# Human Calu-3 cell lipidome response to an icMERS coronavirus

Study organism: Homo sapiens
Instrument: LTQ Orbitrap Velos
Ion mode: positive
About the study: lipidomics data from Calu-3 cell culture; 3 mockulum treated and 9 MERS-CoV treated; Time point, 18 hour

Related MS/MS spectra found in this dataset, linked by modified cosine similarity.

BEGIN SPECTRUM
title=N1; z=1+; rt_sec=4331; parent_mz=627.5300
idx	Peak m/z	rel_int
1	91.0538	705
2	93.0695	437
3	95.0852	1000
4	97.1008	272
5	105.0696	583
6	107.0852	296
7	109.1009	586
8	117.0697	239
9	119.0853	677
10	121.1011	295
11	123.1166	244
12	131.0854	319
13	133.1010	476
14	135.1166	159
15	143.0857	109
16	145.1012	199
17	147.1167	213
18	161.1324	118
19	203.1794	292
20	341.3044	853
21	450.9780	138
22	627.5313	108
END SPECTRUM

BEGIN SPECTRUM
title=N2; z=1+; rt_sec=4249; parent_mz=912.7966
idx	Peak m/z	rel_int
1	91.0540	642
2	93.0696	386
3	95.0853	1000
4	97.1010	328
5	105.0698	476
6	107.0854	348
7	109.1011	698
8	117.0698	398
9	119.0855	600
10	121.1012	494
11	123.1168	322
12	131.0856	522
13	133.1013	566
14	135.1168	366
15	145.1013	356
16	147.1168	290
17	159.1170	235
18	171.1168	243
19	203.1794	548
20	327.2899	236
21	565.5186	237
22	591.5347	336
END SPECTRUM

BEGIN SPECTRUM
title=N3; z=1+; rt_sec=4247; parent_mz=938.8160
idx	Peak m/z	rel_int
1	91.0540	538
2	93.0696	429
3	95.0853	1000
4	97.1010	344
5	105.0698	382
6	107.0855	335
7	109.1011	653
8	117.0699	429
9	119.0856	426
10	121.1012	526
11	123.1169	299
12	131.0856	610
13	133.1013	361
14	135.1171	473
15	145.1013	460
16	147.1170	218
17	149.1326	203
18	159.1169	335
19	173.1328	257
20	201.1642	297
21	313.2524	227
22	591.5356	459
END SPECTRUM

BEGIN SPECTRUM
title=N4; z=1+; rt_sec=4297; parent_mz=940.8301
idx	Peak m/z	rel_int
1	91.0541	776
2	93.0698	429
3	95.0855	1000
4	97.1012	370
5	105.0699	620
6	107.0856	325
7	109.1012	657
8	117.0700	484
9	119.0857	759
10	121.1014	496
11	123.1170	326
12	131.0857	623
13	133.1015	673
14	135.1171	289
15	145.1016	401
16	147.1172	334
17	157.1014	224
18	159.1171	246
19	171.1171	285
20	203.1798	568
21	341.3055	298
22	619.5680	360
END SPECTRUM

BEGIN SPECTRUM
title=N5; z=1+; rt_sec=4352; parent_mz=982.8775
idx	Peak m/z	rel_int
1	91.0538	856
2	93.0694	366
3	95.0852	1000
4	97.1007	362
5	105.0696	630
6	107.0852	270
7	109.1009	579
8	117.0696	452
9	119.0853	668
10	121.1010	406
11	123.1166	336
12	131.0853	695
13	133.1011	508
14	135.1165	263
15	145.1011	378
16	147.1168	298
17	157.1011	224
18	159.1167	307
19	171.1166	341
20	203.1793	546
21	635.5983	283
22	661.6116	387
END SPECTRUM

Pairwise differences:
N4 = N1 +C19H39NO2 (313.3001)
N4 = N2 +C2H4 (28.0335)
N5 = N4 +C3H6 (42.0474)
N3 = N2 +C2H2 (26.0195)

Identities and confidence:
N1: C41H71O4+; most likely C41H72O5 as [M+H-H2O]+. No structure assigned.
N4: C60H110NO6+; most likely C60H106O6 as [M+NH4]+. No structure assigned. Class: Glycerolipids.
N2: C58H106NO6+; most likely C58H102O6 as [M+NH4]+. No structure assigned.
N5: [M+NH4]+ of TG 60:5, C63H112O6 (rule-based lipid annotation).
N3: triacylglycerol; TG 57:6; C60H104O6; [M+NH4]+. Only the total of carbons and double bonds is known.
